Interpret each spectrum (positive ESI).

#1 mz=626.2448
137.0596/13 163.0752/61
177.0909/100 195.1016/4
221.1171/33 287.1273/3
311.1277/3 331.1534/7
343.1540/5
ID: Ion C29H40NO14+, likely [M+NH4]+ of C29H36O14; structure open. (p = 0.90). Eluted at 5.0 min.
Chance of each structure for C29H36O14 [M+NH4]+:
  COc1cc(C2Oc3c(OC)cc(CCCO)cc3C2COC2OC(COC(=O)CC(=O)O)C(O)C(O)C2O)ccc1O (in silico) 19%
  none of these 81%
Peaks:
  m/z 343.1540 C20H23O5+
  m/z 331.1534 C19H23O5+
  m/z 221.1171 C13H17O3+
  m/z 177.0909 C11H13O2+
  m/z 163.0752 C10H11O2+
  m/z 137.0596 C8H9O2+

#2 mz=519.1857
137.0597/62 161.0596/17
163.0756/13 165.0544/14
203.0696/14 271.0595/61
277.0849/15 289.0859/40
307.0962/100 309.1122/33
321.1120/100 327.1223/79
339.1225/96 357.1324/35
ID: The ion is C26H31O11+. (p = 0.98). Eluted at 5.2 min.
Peaks:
  m/z 357.1324 C20H21O6+
  m/z 339.1225 C20H19O5+
  m/z 327.1223 C19H19O5+
  m/z 321.1120 C20H17O4+
  m/z 309.1122 C19H17O4+
  m/z 307.0962 C19H15O4+
  m/z 277.0849 C18H13O3+
  m/z 271.0595 C15H11O5+
  m/z 203.0696 C12H11O3+
  m/z 165.0544 C9H9O3+
  m/z 163.0756 C10H11O2+
  m/z 161.0596 C10H9O2+
  m/z 137.0597 C8H9O2+

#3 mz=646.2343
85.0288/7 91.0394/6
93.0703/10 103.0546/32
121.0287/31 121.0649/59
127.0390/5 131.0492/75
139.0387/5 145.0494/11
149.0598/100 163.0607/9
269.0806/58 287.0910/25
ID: Ion C28H40NO16+, likely [M+NH4]+ of C28H36O16; structure open. (p = 0.99). Eluted at 4.0 min.
Chance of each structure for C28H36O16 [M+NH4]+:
  O=C(OCC1=CC(OC2OC(CO)C(O)C(O)C2O)C2C=COC(OC3OC(CO)C(O)C(O)C3O)C12)c1ccc(O)cc1 (in silico) 7%
  O=C(OCC1=CC(O)C2C=COC(OC3OC(COC4OC(CO)C(O)C(O)C4O)C(O)C(O)C3O)C12)c1ccc(O)cc1 (in silico) 3%
  none of these 90%
Peaks:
  m/z 287.0910 C16H15O5+
  m/z 269.0806 C16H13O4+
  m/z 163.0607 C6H11O5+
  m/z 149.0598 C9H9O2+
  m/z 145.0494 C6H9O4+
  m/z 139.0387 C7H7O3+
  m/z 131.0492 C9H7O+
  m/z 127.0390 C6H7O3+
  m/z 121.0649 C8H9O+
  m/z 121.0287 C7H5O2+
  m/z 103.0546 C8H7+
  m/z 93.0703 C7H9+
  m/z 91.0394 C3H7O3+
  m/z 85.0288 C4H5O2+

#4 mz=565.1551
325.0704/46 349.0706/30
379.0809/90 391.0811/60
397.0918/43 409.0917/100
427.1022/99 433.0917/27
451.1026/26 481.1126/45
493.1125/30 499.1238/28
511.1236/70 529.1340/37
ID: [M+H]+ of Isoschaftoside (C26H28O14); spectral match. O=c1cc(-c2ccc(O)cc2)oc2c(C3OC(CO)C(O)C(O)C3O)c(O)c(C3OCC(O)C(O)C3O)c(O)c12 The isomer Schaftoside (O=c1cc(-c2ccc(O)cc2)oc2c(C3OCC(O)C(O)C3O)c(O)c(C3OC(CO)C(O)C(O)C3O)c(O)c12) fits about as well. Eluted at 4.0 min.
Peaks:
  m/z 529.1340 C26H25O12+ (loss of 2 H2O)
  m/z 511.1236 C26H23O11+ (loss of 3 H2O)
  m/z 499.1238 C25H23O11+ (loss of CH6O3)
  m/z 493.1125 C26H21O10+ (loss of H8O4)
  m/z 481.1126 C25H21O10+ (loss of CH8O4)
  m/z 451.1026 C24H19O9+
  m/z 433.0917 C24H17O8+
  m/z 427.1022 C22H19O9+
  m/z 397.0918 C21H17O8+
  m/z 325.0704 C18H13O6+

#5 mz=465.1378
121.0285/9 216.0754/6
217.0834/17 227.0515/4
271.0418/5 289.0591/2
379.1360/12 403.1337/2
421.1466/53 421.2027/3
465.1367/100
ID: Ion C20H26NaO11+, likely [M+Na]+ of C20H26O11; structure open. (p = 0.95). Eluted at 5.4 min.
Chance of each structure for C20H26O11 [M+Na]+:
  CC=Cc1cc(OC)c(OC2OC(COC(=O)CC(=O)O)C(O)C(O)C2O)c(OC)c1 (in silico) 18%
  none of these 82%
Peaks:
  m/z 465.1367 precursor
  m/z 421.1466 C19H26NaO9+ (loss of CO2)
  m/z 379.1360 C17H24NaO8+ (loss of C3H2O3)
  m/z 271.0418 C9H12NaO8+
  m/z 217.0834 C11H14NaO3+
  m/z 216.0754 C11H13NaO3+•
  m/z 121.0285 C7H5O2+

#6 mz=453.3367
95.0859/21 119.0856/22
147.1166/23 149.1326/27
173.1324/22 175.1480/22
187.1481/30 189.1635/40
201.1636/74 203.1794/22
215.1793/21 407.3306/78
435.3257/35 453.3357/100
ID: The ion is C30H45O3+. (p = 1.00). Eluted at 5.3 min.
Peaks:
  m/z 453.3357 precursor
  m/z 435.3257 C30H43O2+ (loss of H2O)
  m/z 407.3306 C29H43O+ (loss of CH2O2)
  m/z 215.1793 C16H23+
  m/z 203.1794 C15H23+
  m/z 201.1636 C15H21+
  m/z 189.1635 C14H21+
  m/z 187.1481 C14H19+
  m/z 175.1480 C13H19+
  m/z 173.1324 C13H17+
  m/z 149.1326 C11H17+
  m/z 147.1166 C11H15+
  m/z 119.0856 C9H11+
  m/z 95.0859 C7H11+

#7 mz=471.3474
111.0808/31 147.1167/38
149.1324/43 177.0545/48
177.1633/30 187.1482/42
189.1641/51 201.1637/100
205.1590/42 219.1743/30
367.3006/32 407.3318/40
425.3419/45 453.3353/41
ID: The ion is C30H47O4+. (p = 1.00). Eluted at 5.3 min.
Peaks:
  m/z 453.3353 C30H45O3+ (loss of H2O)
  m/z 425.3419 C29H45O2+ (loss of CH2O2)
  m/z 407.3318 C29H43O+ (loss of CH2O2 + H2O)
  m/z 367.3006 C26H39O+
  m/z 219.1743 C15H23O+
  m/z 205.1590 C14H21O+
  m/z 201.1637 C15H21+
  m/z 189.1641 C14H21+
  m/z 187.1482 C14H19+
  m/z 177.1633 C13H21+
  m/z 177.0545 C10H9O3+
  m/z 149.1324 C11H17+
  m/z 147.1167 C11H15+
  m/z 111.0808 C7H11O+

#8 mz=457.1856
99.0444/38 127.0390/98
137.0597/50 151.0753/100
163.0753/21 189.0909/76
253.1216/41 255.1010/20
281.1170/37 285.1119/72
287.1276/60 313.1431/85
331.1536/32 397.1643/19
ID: The ion is C25H29O8+. (p = 0.96). Eluted at 5.2 min.
Peaks:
  m/z 397.1643 C23H25O6+ (loss of C2H4O2)
  m/z 331.1536 C19H23O5+
  m/z 313.1431 C19H21O4+
  m/z 287.1276 C17H19O4+
  m/z 285.1119 C17H17O4+
  m/z 281.1170 C18H17O3+
  m/z 255.1010 C16H15O3+
  m/z 253.1216 C17H17O2+
  m/z 189.0909 C12H13O2+
  m/z 163.0753 C10H11O2+
  m/z 151.0753 C9H11O2+
  m/z 137.0597 C8H9O2+
  m/z 127.0390 C6H7O3+
  m/z 99.0444 C5H7O2+

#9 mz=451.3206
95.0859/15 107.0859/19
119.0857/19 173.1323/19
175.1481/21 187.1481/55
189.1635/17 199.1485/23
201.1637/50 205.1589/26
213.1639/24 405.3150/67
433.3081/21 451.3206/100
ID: The ion is C30H43O3+. (p = 1.00). Eluted at 5.1 min.
Peaks:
  m/z 451.3206 precursor
  m/z 405.3150 C29H41O+ (loss of CH2O2)
  m/z 213.1639 C16H21+
  m/z 205.1589 C14H21O+
  m/z 201.1637 C15H21+
  m/z 199.1485 C15H19+
  m/z 189.1635 C14H21+
  m/z 187.1481 C14H19+
  m/z 175.1481 C13H19+
  m/z 173.1323 C13H17+
  m/z 119.0857 C9H11+
  m/z 107.0859 C8H11+
  m/z 95.0859 C7H11+

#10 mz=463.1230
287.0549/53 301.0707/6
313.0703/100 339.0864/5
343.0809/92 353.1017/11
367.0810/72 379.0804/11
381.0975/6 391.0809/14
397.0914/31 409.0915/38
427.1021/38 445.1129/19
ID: The ion is C22H23O11+. (p = 1.00). Eluted at 4.5 min.
Peaks:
  m/z 445.1129 C22H21O10+ (loss of H2O)
  m/z 427.1021 C22H19O9+ (loss of 2 H2O)
  m/z 409.0915 C22H17O8+ (loss of 3 H2O)
  m/z 397.0914 C21H17O8+ (loss of CH6O3)
  m/z 391.0809 C22H15O7+ (loss of H8O4)
  m/z 381.0975 C21H17O7+ (loss of CH6O4)
  m/z 379.0804 C21H15O7+ (loss of CH8O4)
  m/z 367.0810 C20H15O7+ (loss of C2H8O4)
  m/z 353.1017 C20H17O6+
  m/z 343.0809 C18H15O7+
  m/z 339.0864 C19H15O6+
  m/z 313.0703 C17H13O6+
  m/z 301.0707 C16H13O6+
  m/z 287.0549 C15H11O6+

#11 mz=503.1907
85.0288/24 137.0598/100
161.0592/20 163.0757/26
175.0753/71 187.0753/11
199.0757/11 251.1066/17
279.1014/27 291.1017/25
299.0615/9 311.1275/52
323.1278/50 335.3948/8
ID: The ion is C26H31O10+. (p = 1.00). Eluted at 4.0 min.
Peaks:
  m/z 323.1278 C20H19O4+
  m/z 311.1275 C19H19O4+
  m/z 291.1017 C19H15O3+
  m/z 279.1014 C18H15O3+
  m/z 251.1066 C17H15O2+
  m/z 199.0757 C13H11O2+
  m/z 187.0753 C12H11O2+
  m/z 175.0753 C11H11O2+
  m/z 163.0757 C10H11O2+
  m/z 161.0592 C10H9O2+
  m/z 137.0598 C8H9O2+
  m/z 85.0288 C4H5O2+

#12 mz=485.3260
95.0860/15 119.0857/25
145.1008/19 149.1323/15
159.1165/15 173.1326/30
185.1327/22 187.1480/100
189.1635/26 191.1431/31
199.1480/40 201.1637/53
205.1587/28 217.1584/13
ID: Ion C30H45O5+, likely [M+H]+ of C30H44O5; structure open. (p = 0.85). Eluted at 5.1 min.
Peaks:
  m/z 217.1584 C15H21O+
  m/z 205.1587 C14H21O+
  m/z 201.1637 C15H21+
  m/z 199.1480 C15H19+
  m/z 191.1431 C13H19O+
  m/z 189.1635 C14H21+
  m/z 187.1480 C14H19+
  m/z 185.1327 C14H17+
  m/z 173.1326 C13H17+
  m/z 159.1165 C12H15+
  m/z 149.1323 C11H17+
  m/z 145.1008 C11H13+
  m/z 119.0857 C9H11+
  m/z 95.0860 C7H11+

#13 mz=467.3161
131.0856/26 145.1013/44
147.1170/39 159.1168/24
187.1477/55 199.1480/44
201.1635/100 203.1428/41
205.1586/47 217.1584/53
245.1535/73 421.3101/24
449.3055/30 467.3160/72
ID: The ion is C30H43O4+. (p = 1.00). Eluted at 4.8 min.
Peaks:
  m/z 467.3160 precursor
  m/z 449.3055 C30H41O3+ (loss of H2O)
  m/z 421.3101 C29H41O2+ (loss of CH2O2)
  m/z 245.1535 C16H21O2+
  m/z 217.1584 C15H21O+
  m/z 205.1586 C14H21O+
  m/z 203.1428 C14H19O+
  m/z 201.1635 C15H21+
  m/z 199.1480 C15H19+
  m/z 187.1477 C14H19+
  m/z 159.1168 C12H15+
  m/z 147.1170 C11H15+
  m/z 145.1013 C11H13+
  m/z 131.0856 C10H11+

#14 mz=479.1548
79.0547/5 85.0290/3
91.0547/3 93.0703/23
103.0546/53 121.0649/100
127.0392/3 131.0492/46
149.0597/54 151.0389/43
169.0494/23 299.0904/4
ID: The ion is C23H27O11+. (p = 1.00). Eluted at 4.3 min.
Peaks:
  m/z 169.0494 C8H9O4+
  m/z 151.0389 C8H7O3+
  m/z 149.0597 C9H9O2+
  m/z 131.0492 C9H7O+
  m/z 121.0649 C8H9O+
  m/z 103.0546 C8H7+
  m/z 93.0703 C7H9+
  m/z 79.0547 C6H7+

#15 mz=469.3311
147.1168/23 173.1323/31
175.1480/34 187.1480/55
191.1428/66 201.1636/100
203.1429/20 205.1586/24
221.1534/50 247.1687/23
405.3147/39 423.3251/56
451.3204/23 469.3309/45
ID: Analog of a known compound (C=C(C)C1CCC2(C(=O)O)CCC3(C)C(CCC4C5(C)CCC(=O)C(C)(C)C5C(O)CC43C)C12); mass difference -2.0157, -H2. Likely C30H44O4, observed as [M+H]+. The scaffold is a hypothesis. Eluted at 5.1 min.
Peaks:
  m/z 469.3309 precursor
  m/z 451.3204 C30H43O3+ (loss of H2O)
  m/z 405.3147 C29H41O+ (loss of CH2O2 + H2O)
  m/z 205.1586 C14H21O+
  m/z 203.1429 C14H19O+
  m/z 201.1636 C15H21+
  m/z 191.1428 C13H19O+
  m/z 187.1480 C14H19+
  m/z 175.1480 C13H19+
  m/z 173.1323 C13H17+
  m/z 147.1168 C11H15+

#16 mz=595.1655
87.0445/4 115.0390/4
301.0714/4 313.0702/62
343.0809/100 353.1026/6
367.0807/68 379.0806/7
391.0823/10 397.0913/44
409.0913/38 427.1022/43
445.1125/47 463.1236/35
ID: The ion is C27H31O15+. Likely class: Flavonoids. (p = 1.00). Eluted at 4.4 min.
Peaks:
  m/z 463.1236 C22H23O11+
  m/z 445.1125 C22H21O10+
  m/z 427.1022 C22H19O9+
  m/z 397.0913 C21H17O8+
  m/z 367.0807 C20H15O7+
  m/z 353.1026 C20H17O6+
  m/z 343.0809 C18H15O7+
  m/z 313.0702 C17H13O6+
  m/z 115.0390 C5H7O3+

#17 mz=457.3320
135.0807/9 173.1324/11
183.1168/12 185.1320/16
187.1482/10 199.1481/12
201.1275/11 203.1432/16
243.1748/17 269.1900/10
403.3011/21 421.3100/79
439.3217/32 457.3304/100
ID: The ion is C29H45O4+. (p = 0.97). Eluted at 5.5 min.
Peaks:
  m/z 457.3304 precursor
  m/z 439.3217 C29H43O3+ (loss of H2O)
  m/z 421.3100 C29H41O2+ (loss of 2 H2O)
  m/z 403.3011 C29H39O+ (loss of 3 H2O)
  m/z 269.1900 C19H25O+
  m/z 243.1748 C17H23O+
  m/z 203.1432 C14H19O+
  m/z 201.1275 C14H17O+
  m/z 199.1481 C15H19+
  m/z 187.1482 C14H19+
  m/z 185.1320 C14H17+
  m/z 183.1168 C14H15+
  m/z 173.1324 C13H17+
  m/z 135.0807 C9H11O+

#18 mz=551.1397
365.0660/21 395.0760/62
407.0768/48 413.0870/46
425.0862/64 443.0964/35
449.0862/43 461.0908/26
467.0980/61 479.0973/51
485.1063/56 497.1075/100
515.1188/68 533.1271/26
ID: Ion C25H27O14+, likely [M+H]+ of C25H26O14; structure open. (p = 0.99). Eluted at 4.1 min.
Chance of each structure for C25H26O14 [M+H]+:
  6,8-Di-C-arabionopyranosylluteolin, O=c1cc(-c2ccc(O)c(O)c2)oc2c(C3OCC(O)C(O)C3O)c(O)c(C3OCC(O)C(O)C3O)c(O)c12 20%
  none of these 80%
Peaks:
  m/z 533.1271 C25H25O13+ (loss of H2O)
  m/z 515.1188 C25H23O12+ (loss of 2 H2O)
  m/z 497.1075 C25H21O11+ (loss of 3 H2O)
  m/z 485.1063 C24H21O11+ (loss of CH6O3)
  m/z 479.0973 C25H19O10+ (loss of H8O4)
  m/z 467.0980 C24H19O10+ (loss of CH8O4)
  m/z 461.0908 C18H21O14+ (loss of C7H6)
  m/z 449.0862 C24H17O9+
  m/z 443.0964 C22H19O10+
  m/z 425.0862 C22H17O9+
  m/z 413.0870 C21H17O9+
  m/z 407.0768 C22H15O8+

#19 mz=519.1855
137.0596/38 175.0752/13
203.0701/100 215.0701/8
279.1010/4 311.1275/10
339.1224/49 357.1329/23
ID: The ion is C26H31O11+. (p = 0.97). Eluted at 4.5 min.
Peaks:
  m/z 357.1329 C20H21O6+
  m/z 339.1224 C20H19O5+
  m/z 311.1275 C19H19O4+
  m/z 215.0701 C13H11O3+
  m/z 203.0701 C12H11O3+
  m/z 175.0752 C11H11O2+
  m/z 137.0596 C8H9O2+

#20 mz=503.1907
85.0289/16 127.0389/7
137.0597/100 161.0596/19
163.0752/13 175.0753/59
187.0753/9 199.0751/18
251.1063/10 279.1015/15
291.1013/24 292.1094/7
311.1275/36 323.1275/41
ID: The ion is C26H31O10+. (p = 1.00). Eluted at 4.7 min.
Peaks:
  m/z 323.1275 C20H19O4+
  m/z 311.1275 C19H19O4+
  m/z 291.1013 C19H15O3+
  m/z 279.1015 C18H15O3+
  m/z 251.1063 C17H15O2+
  m/z 199.0751 C13H11O2+
  m/z 187.0753 C12H11O2+
  m/z 175.0753 C11H11O2+
  m/z 163.0752 C10H11O2+
  m/z 161.0596 C10H9O2+
  m/z 137.0597 C8H9O2+
  m/z 127.0389 C6H7O3+
  m/z 85.0289 C4H5O2+

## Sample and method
Species: Vitex agnus-castus
Mass spectrometer: Orbitrap Fusion
Setting: botanical garden, adult live plants
Material: stem
Title: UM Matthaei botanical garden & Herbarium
